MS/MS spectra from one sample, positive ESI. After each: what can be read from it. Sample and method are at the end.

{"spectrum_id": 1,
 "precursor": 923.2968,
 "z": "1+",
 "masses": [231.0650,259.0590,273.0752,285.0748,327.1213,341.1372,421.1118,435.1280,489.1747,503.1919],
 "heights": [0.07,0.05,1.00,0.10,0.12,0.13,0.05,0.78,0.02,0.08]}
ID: Unassigned. Elutes at 6.5 min.

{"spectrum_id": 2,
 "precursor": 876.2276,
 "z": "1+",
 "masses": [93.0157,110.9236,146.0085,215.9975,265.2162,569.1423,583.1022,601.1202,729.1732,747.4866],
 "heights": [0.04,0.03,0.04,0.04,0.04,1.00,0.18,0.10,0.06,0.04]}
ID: No confident match or formula. Elutes at 6.4 min.

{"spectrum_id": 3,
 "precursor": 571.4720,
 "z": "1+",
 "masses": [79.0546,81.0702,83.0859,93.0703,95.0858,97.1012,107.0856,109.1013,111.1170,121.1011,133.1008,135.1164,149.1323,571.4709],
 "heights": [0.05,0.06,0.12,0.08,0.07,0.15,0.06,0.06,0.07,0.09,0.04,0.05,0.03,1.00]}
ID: Ion formula C37H63O4+; adduct and structure open. Class: Glycerolipids. Elutes at 6.9 min.
Peak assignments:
- m/z 79.0546 C6H7+
- m/z 81.0702 C6H9+
- m/z 83.0859 C6H11+
- m/z 93.0703 C7H9+
- m/z 95.0858 C7H11+
- m/z 97.1012 C7H13+
- m/z 107.0856 C8H11+
- m/z 109.1013 C8H13+
- m/z 111.1170 C8H15+
- m/z 121.1011 C9H13+
- m/z 133.1008 C10H13+
- m/z 135.1164 C10H15+
- m/z 149.1323 C11H17+
- m/z 571.4709 precursor

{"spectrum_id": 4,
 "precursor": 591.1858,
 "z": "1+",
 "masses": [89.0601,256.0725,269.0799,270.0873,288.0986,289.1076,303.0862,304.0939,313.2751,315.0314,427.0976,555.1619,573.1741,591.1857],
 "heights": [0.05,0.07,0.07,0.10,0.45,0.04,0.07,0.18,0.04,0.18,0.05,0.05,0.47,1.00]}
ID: C32H31O11+; most likely C32H30O11 as [M+H]+. No structure assigned. Elutes at 6.8 min.
Peak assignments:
- m/z 89.0601 C4H9O2+
- m/z 256.0725 C15H12O4+•
- m/z 269.0799 C16H13O4+
- m/z 288.0986 C16H16O5+•
- m/z 289.1076 C16H17O5+
- m/z 303.0862 C16H15O6+
- m/z 304.0939 C16H16O6+•
- m/z 427.0976 C29H15O4+
- m/z 573.1741 C32H29O10+ loss of H2O
- m/z 591.1857 precursor

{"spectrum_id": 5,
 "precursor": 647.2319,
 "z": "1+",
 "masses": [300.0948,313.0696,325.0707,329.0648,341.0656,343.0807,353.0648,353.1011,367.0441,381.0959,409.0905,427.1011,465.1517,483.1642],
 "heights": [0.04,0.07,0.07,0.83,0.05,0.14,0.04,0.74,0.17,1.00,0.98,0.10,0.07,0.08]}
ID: C32H39O14+; most likely C32H38O14 as [M+H]+. No structure assigned. Class: Flavonoids. Elutes at 6.7 min.
Peak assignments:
- m/z 313.0696 C17H13O6+
- m/z 325.0707 C18H13O6+
- m/z 329.0648 C17H13O7+
- m/z 341.0656 C18H13O7+
- m/z 343.0807 C18H15O7+
- m/z 353.0648 C19H13O7+
- m/z 353.1011 C20H17O6+
- m/z 367.0441 C19H11O8+
- m/z 381.0959 C21H17O7+
- m/z 409.0905 C22H17O8+
- m/z 427.1011 C22H19O9+
- m/z 483.1642 C26H27O9+

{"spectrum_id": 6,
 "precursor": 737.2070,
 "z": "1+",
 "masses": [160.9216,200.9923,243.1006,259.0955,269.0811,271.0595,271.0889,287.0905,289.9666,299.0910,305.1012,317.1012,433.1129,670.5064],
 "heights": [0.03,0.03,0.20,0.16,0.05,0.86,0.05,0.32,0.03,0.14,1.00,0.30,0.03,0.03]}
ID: No annotation. Elutes at 6.3 min.

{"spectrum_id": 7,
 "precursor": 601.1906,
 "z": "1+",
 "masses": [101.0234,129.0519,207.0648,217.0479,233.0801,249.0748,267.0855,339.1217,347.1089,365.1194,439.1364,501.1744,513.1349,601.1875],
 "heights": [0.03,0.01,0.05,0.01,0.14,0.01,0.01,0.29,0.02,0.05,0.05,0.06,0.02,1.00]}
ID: C28H34NaO13+; most likely C28H34O13 as [M+Na]+. No structure assigned. This ion alone may not settle the call. Elutes at 6.1 min.
Peak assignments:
- m/z 101.0234 C4H5O3+
- m/z 207.0648 C11H11O4+
- m/z 233.0801 C13H13O4+
- m/z 347.1089 C16H20NaO7+
- m/z 439.1364 C22H24NaO8+
- m/z 513.1349 C24H26NaO11+ loss of C4H8O2
- m/z 601.1875 precursor

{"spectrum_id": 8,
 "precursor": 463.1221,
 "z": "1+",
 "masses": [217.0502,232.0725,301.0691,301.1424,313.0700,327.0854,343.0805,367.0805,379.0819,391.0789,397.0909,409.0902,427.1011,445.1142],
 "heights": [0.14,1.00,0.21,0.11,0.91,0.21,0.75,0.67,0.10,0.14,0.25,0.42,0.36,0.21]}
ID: Ion formula C22H23O11+; adduct and structure open. Class: Flavonoids. Elutes at 6.2 min.
Peak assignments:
- m/z 217.0502 C12H9O4+
- m/z 232.0725 C13H12O4+•
- m/z 301.1424 C18H21O4+
- m/z 313.0700 C17H13O6+
- m/z 327.0854 C18H15O6+
- m/z 343.0805 C18H15O7+
- m/z 367.0805 C20H15O7+ loss of C2H8O4
- m/z 379.0819 C21H15O7+ loss of CH8O4
- m/z 397.0909 C21H17O8+ loss of CH6O3
- m/z 409.0902 C22H17O8+ loss of 3 H2O
- m/z 427.1011 C22H19O9+ loss of 2 H2O
- m/z 445.1142 C22H21O10+ loss of H2O

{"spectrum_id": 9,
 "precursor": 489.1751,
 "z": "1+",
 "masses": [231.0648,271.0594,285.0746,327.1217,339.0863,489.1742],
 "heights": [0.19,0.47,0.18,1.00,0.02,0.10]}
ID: Ion formula probably C25H29O10+. Elutes at 6.1 min.
Peak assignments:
- m/z 231.0648 C13H11O4+
- m/z 271.0594 C15H11O5+
- m/z 285.0746 C16H13O5+
- m/z 327.1217 C19H19O5+
- m/z 489.1742 precursor

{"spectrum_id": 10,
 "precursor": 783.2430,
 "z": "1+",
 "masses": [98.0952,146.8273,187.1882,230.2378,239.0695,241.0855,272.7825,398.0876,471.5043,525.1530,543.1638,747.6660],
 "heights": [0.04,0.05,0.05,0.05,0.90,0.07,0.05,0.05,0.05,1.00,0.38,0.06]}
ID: Not annotated. Elutes at 6.9 min.

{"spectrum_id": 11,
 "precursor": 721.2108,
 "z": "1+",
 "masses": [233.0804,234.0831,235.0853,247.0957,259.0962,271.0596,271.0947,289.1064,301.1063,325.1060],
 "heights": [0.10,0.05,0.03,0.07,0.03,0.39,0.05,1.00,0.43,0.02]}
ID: Not annotated. Elutes at 6.4 min.

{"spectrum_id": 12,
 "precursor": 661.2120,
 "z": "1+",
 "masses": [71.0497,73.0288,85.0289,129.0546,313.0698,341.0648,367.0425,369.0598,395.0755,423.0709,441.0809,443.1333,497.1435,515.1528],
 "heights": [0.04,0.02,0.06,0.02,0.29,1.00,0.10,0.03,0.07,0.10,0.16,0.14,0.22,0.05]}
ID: Ion formula probably C32H37O15+. Elutes at 6.6 min.
Peak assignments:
- m/z 85.0289 C4H5O2+
- m/z 313.0698 C17H13O6+
- m/z 341.0648 C18H13O7+
- m/z 395.0755 C21H15O8+
- m/z 423.0709 C22H15O9+
- m/z 441.0809 C22H17O10+
- m/z 443.1333 C23H23O9+
- m/z 497.1435 C26H25O10+
- m/z 515.1528 C26H27O11+

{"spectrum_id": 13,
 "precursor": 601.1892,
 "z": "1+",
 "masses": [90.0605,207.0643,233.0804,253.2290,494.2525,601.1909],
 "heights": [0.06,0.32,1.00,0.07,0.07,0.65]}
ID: C28H34NaO13+; most likely C28H34O13 as [M+Na]+. No structure assigned. This ion alone may not settle the call. Elutes at 6.2 min.
Peak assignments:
- m/z 207.0643 C11H11O4+
- m/z 233.0804 C13H13O4+
- m/z 601.1909 precursor

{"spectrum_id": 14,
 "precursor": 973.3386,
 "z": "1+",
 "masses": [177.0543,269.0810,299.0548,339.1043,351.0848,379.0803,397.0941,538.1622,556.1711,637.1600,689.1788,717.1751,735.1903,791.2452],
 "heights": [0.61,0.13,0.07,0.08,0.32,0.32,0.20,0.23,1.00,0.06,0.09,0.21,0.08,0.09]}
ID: Not annotated. Elutes at 6.2 min.

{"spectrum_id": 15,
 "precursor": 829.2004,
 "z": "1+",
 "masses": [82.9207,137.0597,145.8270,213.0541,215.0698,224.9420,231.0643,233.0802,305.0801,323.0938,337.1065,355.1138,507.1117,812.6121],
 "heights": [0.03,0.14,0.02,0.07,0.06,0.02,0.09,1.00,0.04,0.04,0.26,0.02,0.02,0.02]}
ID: Unassigned. Elutes at 6.4 min.

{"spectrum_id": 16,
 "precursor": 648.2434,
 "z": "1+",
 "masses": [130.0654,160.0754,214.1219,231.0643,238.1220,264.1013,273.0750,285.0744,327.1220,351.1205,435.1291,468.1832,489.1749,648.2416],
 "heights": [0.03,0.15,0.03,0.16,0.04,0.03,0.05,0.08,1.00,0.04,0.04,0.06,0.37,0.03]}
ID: Unknown. Elutes at 6.7 min.

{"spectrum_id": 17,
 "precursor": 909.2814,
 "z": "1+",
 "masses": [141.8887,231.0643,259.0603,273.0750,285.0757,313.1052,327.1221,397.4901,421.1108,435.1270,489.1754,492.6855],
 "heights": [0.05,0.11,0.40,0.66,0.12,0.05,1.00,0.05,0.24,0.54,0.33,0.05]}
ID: Not annotated. Elutes at 6.3 min.

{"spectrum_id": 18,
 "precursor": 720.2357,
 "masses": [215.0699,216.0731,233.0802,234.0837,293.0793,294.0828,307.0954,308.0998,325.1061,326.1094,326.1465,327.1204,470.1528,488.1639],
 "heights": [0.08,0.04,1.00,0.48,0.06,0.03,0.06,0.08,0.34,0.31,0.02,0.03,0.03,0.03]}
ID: No confident match or formula. Elutes at 6.4 min.

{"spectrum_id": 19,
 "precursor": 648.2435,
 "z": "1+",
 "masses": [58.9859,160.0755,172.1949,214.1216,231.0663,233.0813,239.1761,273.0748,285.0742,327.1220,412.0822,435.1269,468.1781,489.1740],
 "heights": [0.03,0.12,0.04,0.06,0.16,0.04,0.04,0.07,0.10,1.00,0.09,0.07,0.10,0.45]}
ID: Unassigned. Elutes at 6.7 min.

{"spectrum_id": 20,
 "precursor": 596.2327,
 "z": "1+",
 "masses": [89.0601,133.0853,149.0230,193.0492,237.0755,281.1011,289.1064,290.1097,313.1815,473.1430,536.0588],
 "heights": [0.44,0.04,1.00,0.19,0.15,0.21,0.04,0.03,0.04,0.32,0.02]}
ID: C28H38NO13+; most likely C28H34O13 as [M+NH4]+. No structure assigned. Elutes at 6.1 min.
Peak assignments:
- m/z 89.0601 C4H9O2+
- m/z 133.0853 C6H13O3+
- m/z 149.0230 C8H5O3+
- m/z 193.0492 C10H9O4+
- m/z 237.0755 C12H13O5+
- m/z 281.1011 C14H17O6+
- m/z 313.1815 C20H25O3+
Candidates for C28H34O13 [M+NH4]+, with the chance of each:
- O=C(OCCOCCO)c1ccccc1C(=O)OCCOCCOC(=O)c1ccccc1C(=O)OCCOCCO, p=27%
- other, p=73%

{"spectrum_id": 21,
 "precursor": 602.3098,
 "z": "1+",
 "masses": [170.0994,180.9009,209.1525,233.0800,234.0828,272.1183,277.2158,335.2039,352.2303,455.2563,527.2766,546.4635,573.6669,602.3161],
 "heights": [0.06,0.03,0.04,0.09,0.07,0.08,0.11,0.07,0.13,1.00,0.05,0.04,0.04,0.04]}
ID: Not annotated. Elutes at 6.3 min.

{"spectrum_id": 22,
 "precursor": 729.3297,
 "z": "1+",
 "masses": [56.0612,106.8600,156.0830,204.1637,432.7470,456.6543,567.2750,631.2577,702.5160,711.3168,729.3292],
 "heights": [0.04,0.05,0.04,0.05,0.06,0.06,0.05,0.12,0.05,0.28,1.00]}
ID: Not annotated. Elutes at 6.4 min.

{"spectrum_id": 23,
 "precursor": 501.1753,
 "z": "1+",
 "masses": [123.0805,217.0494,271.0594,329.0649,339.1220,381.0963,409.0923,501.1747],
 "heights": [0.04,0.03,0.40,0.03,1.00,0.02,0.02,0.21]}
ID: Ion formula probably C26H29O10+. Elutes at 6.6 min.
Peak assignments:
- m/z 123.0805 C8H11O+
- m/z 271.0594 C15H11O5+
- m/z 339.1220 C20H19O5+
- m/z 501.1747 precursor

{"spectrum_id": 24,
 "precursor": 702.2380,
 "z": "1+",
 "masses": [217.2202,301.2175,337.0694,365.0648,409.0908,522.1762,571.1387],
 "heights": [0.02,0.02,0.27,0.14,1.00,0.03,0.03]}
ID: Unknown. Elutes at 6.1 min.

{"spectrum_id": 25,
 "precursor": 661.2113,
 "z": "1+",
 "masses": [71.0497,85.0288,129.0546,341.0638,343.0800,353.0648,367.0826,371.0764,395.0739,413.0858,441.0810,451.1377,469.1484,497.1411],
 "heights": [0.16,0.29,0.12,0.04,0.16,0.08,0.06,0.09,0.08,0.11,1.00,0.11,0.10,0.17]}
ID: C32H37O15+; most likely C32H36O15 as [M+H]+. No structure assigned. Class: Flavonoids. Elutes at 6.8 min.
Peak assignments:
- m/z 71.0497 C4H7O+
- m/z 85.0288 C4H5O2+
- m/z 129.0546 C6H9O3+
- m/z 343.0800 C18H15O7+
- m/z 353.0648 C19H13O7+
- m/z 367.0826 C20H15O7+
- m/z 371.0764 C19H15O8+
- m/z 413.0858 C21H17O9+
- m/z 441.0810 C22H17O10+
- m/z 451.1377 C25H23O8+
- m/z 469.1484 C25H25O9+

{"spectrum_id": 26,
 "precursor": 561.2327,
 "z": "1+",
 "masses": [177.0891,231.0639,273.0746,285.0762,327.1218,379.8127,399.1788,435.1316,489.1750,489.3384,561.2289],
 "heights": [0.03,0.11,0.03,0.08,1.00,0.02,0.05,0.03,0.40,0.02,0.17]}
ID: Unknown. Elutes at 6.5 min.

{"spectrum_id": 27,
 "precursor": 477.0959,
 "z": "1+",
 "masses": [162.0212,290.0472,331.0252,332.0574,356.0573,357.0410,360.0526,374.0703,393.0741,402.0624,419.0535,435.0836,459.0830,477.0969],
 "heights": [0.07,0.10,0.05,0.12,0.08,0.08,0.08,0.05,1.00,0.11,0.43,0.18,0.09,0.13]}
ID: No annotation. Elutes at 6.7 min.

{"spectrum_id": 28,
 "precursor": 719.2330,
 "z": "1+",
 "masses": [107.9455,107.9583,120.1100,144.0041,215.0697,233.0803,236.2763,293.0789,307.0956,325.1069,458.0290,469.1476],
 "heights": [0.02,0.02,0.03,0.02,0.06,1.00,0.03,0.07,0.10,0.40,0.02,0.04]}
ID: Unknown. Elutes at 6.4 min.

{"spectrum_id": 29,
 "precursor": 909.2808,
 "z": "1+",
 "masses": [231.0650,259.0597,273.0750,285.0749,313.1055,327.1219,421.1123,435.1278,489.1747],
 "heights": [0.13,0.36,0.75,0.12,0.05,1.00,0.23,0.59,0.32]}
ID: No confident match or formula. Elutes at 6.3 min.

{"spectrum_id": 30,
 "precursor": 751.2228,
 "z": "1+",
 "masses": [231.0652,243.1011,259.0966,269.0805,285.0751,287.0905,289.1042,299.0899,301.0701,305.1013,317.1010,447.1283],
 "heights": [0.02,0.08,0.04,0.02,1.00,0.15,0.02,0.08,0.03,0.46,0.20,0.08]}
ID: Not annotated. Elutes at 6.2 min.

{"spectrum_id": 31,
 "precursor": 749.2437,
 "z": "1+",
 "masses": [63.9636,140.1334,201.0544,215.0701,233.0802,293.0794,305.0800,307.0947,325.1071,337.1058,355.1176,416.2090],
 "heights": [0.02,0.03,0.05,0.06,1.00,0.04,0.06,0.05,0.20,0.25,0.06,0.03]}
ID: Not annotated. Elutes at 6.4 min.

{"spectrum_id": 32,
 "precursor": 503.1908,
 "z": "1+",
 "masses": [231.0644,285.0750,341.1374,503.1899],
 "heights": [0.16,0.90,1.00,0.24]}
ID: Ion formula C26H31O10+; adduct and structure open. Elutes at 6.1 min.
Peak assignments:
- m/z 231.0644 C13H11O4+
- m/z 285.0750 C16H13O5+
- m/z 341.1374 C20H21O5+
- m/z 503.1899 precursor

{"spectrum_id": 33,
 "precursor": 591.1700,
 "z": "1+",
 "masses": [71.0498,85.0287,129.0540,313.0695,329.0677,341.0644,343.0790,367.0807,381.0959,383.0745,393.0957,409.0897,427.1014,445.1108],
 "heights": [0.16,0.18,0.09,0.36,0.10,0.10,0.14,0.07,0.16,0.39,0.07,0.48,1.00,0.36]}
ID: C28H31O14+; most likely C28H30O14 as [M+H]+. No structure assigned. Elutes at 6.3 min.
Peak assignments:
- m/z 71.0498 C4H7O+
- m/z 85.0287 C4H5O2+
- m/z 129.0540 C6H9O3+
- m/z 313.0695 C17H13O6+
- m/z 329.0677 C17H13O7+
- m/z 341.0644 C18H13O7+
- m/z 367.0807 C20H15O7+
- m/z 381.0959 C21H17O7+
- m/z 383.0745 C20H15O8+
- m/z 393.0957 C22H17O7+
- m/z 427.1014 C22H19O9+
Candidates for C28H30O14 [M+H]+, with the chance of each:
- COc1cc(-c2cc(=O)c3c(O)c(C4OC(C)C(O)C(=O)C4OC4OC(C)C(O)C(O)C4O)c(O)cc3o2)ccc1O (in silico), p=12%
- other, p=88%

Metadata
Organism: Senna alexandrina
Mass spectrometer: Orbitrap Fusion
Setting: botanical garden, adult live plants
Material: flower
Data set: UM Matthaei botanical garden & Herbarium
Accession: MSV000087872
